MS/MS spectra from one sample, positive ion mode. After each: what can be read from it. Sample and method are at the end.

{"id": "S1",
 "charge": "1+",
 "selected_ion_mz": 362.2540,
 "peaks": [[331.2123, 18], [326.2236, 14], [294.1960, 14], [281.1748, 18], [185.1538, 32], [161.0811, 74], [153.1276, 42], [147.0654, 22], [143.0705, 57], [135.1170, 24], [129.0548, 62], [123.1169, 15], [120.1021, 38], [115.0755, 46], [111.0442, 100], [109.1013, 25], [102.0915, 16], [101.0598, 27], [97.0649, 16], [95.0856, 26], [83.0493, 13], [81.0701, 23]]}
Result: The ion is C18H36NO6+. Likely class: Fatty Acyls. RT = 10.4 min.
Annotated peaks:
81.0701 C6H9+
83.0493 C5H7O+
95.0856 C7H11+
97.0649 C6H9O+
101.0598 C5H9O2+
109.1013 C8H13+
111.0442 C6H7O2+
115.0755 C6H11O2+
123.1169 C9H15+
129.0548 C6H9O3+
135.1170 C10H15+
143.0705 C7H11O3+
147.0654 C6H11O4+
153.1276 C10H17O+
161.0811 C7H13O4+
185.1538 C11H21O2+
281.1748 C16H25O4+
331.2123 C17H31O6+

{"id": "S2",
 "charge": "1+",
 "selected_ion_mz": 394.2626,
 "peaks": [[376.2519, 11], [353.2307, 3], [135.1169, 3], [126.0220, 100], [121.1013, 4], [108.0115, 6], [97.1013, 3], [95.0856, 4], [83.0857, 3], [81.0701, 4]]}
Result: Ion C19H40NO5S+, likely [M+H]+ of C19H39NO5S; structure open. Likely class: Fatty Acyls. RT = 10.4 min.
Annotated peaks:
108.0115 C2H6NO2S+
126.0220 C2H8NO3S+
376.2519 C19H38NO4S+

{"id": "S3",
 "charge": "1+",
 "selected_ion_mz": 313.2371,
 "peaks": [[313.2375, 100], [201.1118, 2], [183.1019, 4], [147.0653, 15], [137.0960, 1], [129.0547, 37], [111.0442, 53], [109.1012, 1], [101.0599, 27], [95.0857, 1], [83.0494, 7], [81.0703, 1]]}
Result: The ion is C18H33O4+. Likely class: Fatty Acyls. RT = 10.5 min.
Annotated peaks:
83.0494 C5H7O+
101.0599 C5H9O2+
111.0442 C6H7O2+
129.0547 C6H9O3+
147.0653 C6H11O4+
183.1019 C10H15O3+
313.2375 precursor

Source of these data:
Source given for the study: environmental samples
MS platform: Q Exactive
Preparation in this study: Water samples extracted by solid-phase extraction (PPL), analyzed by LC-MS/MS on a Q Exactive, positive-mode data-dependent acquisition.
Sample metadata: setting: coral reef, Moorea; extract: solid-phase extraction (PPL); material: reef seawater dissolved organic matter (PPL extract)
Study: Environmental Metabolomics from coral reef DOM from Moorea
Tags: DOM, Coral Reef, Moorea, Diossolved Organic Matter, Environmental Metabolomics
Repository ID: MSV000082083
